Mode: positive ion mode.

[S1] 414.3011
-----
76.0394	100 = C2H6NO2+
81.0706	29 = C6H9+
93.0703	17 = C7H9+
95.0862	23 = C7H11+
107.0865	24
109.1021	21
123.1173	16
133.1029	26
135.1185	32
147.1186	23
149.1344	28
158.0811	37 = C7H12NO3+
159.1174	14 = C12H15+
161.1324	35 = C12H17+
175.1507	27
187.1507	18
201.1668	20
215.1790	35 = C16H23+
321.2564	46 = C24H33+ loss of C2H7NO3
322.2652	21
339.2679	54 = C24H35O+ loss of C2H5NO2
414.2996	78 = C26H40NO3+ (precursor)
-----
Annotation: Level 2: Glycoursodeoxycholic acid | C26H43NO5 | [M+H-2H2O]+ | CC(CCC(=O)NCC(=O)O)C1CCC2C3C(O)CC4CC(O)CCC4(C)C3CCC12C Ambiguous: glycodeoxycholic acid (CC(CCC(=O)NCC(=O)O)C1CCC2C3CCC4CC(O)CCC4(C)C3CC(O)C12C) fits too. (Lipids and lipid-like molecules / Steroids and steroid derivatives). Retention 3.5 min.

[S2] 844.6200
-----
55.0547	17 = C4H7+
57.0342	8 = C3H5O+
57.0703	25 = C4H9+
67.0549	8 = C5H7+
69.0701	25 = C5H9+
71.0735	4
71.0858	22 = C5H11+
81.0705	8 = C6H9+
83.0857	24 = C6H11+
85.1013	14 = C6H13+
86.0965	85 = C5H12N+
95.0864	11 = C7H11+
97.1013	20 = C7H13+
146.9819	100 = C2H5NaO4P+
184.0734	87
661.5652	10
785.5575	12
787.5739	5
-----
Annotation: [M+Na]+ of PC O-40:5, C48H88NO7P. This ion alone may not settle the call. Retention 5.9 min.

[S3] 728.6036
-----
86.0969	6
87.0446	6 = C4H7O2+
184.0747	5
236.2372	35 = C16H30N+
264.2679	100 = C18H34N+
265.2755	18
282.2818	10
547.4018	11
548.5503	13
549.5442	5
671.4039	4
710.6134	5
-----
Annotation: [M+H]+ of HexCer 36:1;O2, C42H81NO8 (rule-based lipid annotation). Retention 6.7 min.

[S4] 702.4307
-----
86.0963	31 = C5H12N+
124.9998	4
146.9817	14 = C2H5NaO4P+
184.0732	100
519.3654	28
520.3687	10
643.3572	12 = C31H57NaO10P+ loss of C3H9N
644.3602	5
-----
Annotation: The ion is C34H66NNaO10P+. Class: Glycerophospholipids. Retention 5.5 min.

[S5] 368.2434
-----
81.0705	7 = C6H9+
86.0964	100 = C5H12N+
87.1006	7
95.0864	7 = C7H11+
109.1012	11 = C8H13+
123.1182	6
124.0882	8
135.1186	8
147.1173	11 = C11H15+
149.1343	6
161.1345	9
195.1384	22 = C12H19O2+
322.2370	57 = C19H32NO3+ loss of CH2O2
323.2390	14
-----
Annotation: Likely formula C20H33NO5 ([M+H]+, ion C20H34NO5+). Class: Carboxylic acids and derivatives. Retention 4.5 min.

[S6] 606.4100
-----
59.0495	9 = C3H7O+
72.9644	6
81.0456	6
87.0444	11 = C4H7O2+
89.0596	100 = C4H9O2+
133.0860	55 = C6H13O3+
147.1025	10 = C7H15O3+
173.9885	10 = CH4NO9+
177.1139	9
417.4256	8
-----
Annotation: Likely formula C27H56O13 ([M+NH4]+, ion C27H60NO13+). Class: Organooxygen compounds. Retention 3.0 min.

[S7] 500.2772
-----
62.0604	100 = C2H8NO+
67.0544	44 = C5H7+
79.0549	38 = C6H7+
81.0706	39 = C6H9+
87.0446	26 = C4H7O2+
89.0602	22
91.0543	49 = C7H7+
93.0698	47 = C7H9+
95.0863	46 = C7H11+
98.9850	23 = H4O4P+
105.0707	24 = C8H9+
107.0864	24 = C8H11+
117.0712	29
119.0868	33
131.0871	32
133.1028	30
135.1185	14
201.1652	17
328.2680	22
359.2577	88 = C23H35O3+
360.2675	36 = C19H39NO3P+
361.2790	27
-----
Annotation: The ion is C25H43NO7P+. Class: Glycerophospholipids. Retention 4.9 min.

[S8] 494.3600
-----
60.0811	5 = C3H10N+
86.0964	18 = C5H12N+
104.1069	86 = C5H14NO+
124.9998	6 = C2H6O4P+
184.0733	100 = C5H15NO4P+
478.3286	6 = C24H49NO6P+ loss of CH4
-----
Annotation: [M+H]+ of LPC O-17:1, C25H52NO6P. Retention 5.3 min.

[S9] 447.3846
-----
57.0706	6 = C4H9+
90.9772	4
107.0864	6 = C8H11+
135.0804	29 = C9H11O+
163.0750	18 = C10H11O2+
165.0909	100 = C10H13O2+
166.0942	13
181.0888	5
205.1256	5
429.3726	16 = C29H49O2+ loss of H2O
430.3748	7
447.3908	8
-----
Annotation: The ion is C29H51O3+. Class: Prenol lipids. Retention 6.6 min.

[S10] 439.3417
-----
57.0703	29 = C4H9+
69.0700	31 = C5H9+
71.0857	54 = C5H11+
81.0699	45 = C6H9+
87.0450	22 = C4H7O2+
95.0855	46 = C7H11+
99.0803	32 = C6H11O+
107.0864	22 = C8H11+
109.1010	33 = C8H13+
121.1024	21
133.1027	25
135.1184	22
175.1505	22
184.0734	30 = C9H12O4+•
289.2199	25
375.3257	31 = C25H43O2+ loss of CH2O2 + H2O
385.3097	69 = C26H41O2+ loss of 3 H2O
386.3195	23 = C26H42O2+•
387.3258	28
403.3203	100 = C26H43O3+ loss of 2 H2O
404.3225	40
421.3298	45 = C26H45O4+ loss of H2O
-----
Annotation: Best formula C26H46O5 as [M+H]+; not identified further. Retention 5.4 min.

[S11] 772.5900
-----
60.0815	5 = C3H10N+
86.0964	18 = C5H12N+
125.0011	4
139.0172	6
184.0733	100 = C5H15NO4P+
185.0793	5
198.0890	49 = C6H17NO4P+
-----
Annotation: The ion is C43H83NO8P+. Class: Glycerophospholipids. Retention 6.7 min.
Possible structures for C43H83NO8P [M]+ (probability): CCCCCC=CCC=CCCCCCCCC(=O)OC(COC(=O)CCCCCCCCCCCCCCC)COP(=O)(OC)OCC[N+](C)(C)C (in silico) (16%); other (84%)

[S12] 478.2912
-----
62.0603	40 = C2H8NO+
67.0544	14 = C5H7+
69.0701	9 = C5H9+
81.0699	15 = C6H9+
83.0855	8 = C6H11+
86.0963	27 = C5H12N+
93.0697	6 = C7H9+
95.0854	16 = C7H11+
104.1068	21 = C5H14NO+
107.0866	5
109.1011	9 = C8H13+
121.1011	7 = C9H13+
123.1182	5
124.9996	9 = C2H6O4P+
155.0105	7 = C3H8O5P+
163.0170	5
184.0733	20 = C5H15NO4P+
263.2393	5
306.2784	13 = C20H36NO+
337.2727	100 = C21H37O3+
338.2757	27
339.2901	5 = C21H39O3+
-----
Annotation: The ion is C23H45NO7P+. Class: Glycerophospholipids. Retention 5.1 min.

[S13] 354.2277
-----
58.0659	4 = C3H8N+
72.0810	81 = C4H10N+
81.0704	4 = C6H9+
95.0864	5 = C7H11+
109.1017	5 = C8H13+
123.1176	5 = C9H15+
195.1410	23
308.2206	100 = C18H30NO3+ loss of CH2O2
308.9036	6
309.2243	22
-----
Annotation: Best ion formula, uncertain: C19H32NO5+. This ion alone may not settle the call. Retention 4.2 min.

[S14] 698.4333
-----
67.0544	11 = C5H7+
69.0705	4 = C5H9+
71.0736	5
81.0705	6 = C6H9+
83.0862	6 = C6H11+
86.0964	81 = C5H12N+
95.0863	5 = C7H11+
109.1011	15 = C8H13+
125.0010	5
146.9817	70 = C2H5NaO4P+
173.1198	4
184.0733	100
515.3709	90
516.3739	33
517.3879	5
639.3623	38 = C32H57NaO9P+ loss of C3H9N
640.3635	15
698.4304	11 = C35H66NNaO9P+ (precursor)
-----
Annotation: The ion is C35H66NNaO9P+. Class: Glycerophospholipids. Retention 5.5 min.

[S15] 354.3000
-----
57.0702	8 = C4H9+
69.0701	10 = C5H9+
70.0653	46 = C4H8N+
71.0857	7 = C5H11+
72.0815	5 = C4H10N+
73.0286	8 = C3H5O2+
81.0700	7 = C6H9+
83.0856	12 = C6H11+
85.1017	4 = C6H13+
89.0603	5
91.0581	5
95.0855	12 = C7H11+
97.1012	9 = C7H13+
109.1010	11 = C8H13+
111.1179	6
116.0705	100 = C5H10NO2+
117.0738	7
354.3001	12 = C21H40NO3+ (precursor)
-----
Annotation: The ion is C21H40NO3+. Class: Carboxylic acids and derivatives. Retention 5.6 min.

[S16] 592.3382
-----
86.0972	35 = C5H12N+
104.1068	59 = C5H14NO+
146.9829	6
184.0732	100
299.0080	4
533.2673	9
534.2733	6
-----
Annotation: The ion is C30H52NNaO7P+. Class: Glycerophospholipids. Retention 5.1 min.

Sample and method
Source: Homo sapiens
Acquired on: Q Exactive
Study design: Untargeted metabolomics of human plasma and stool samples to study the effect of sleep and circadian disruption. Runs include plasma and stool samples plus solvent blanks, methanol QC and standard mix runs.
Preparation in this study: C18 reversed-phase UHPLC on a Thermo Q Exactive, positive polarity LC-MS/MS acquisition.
Material: blood plasma
Method: C18 RP-UHPLC, positive mode, Q Exactive
Dataset: ONR HumanStudy
MassIVE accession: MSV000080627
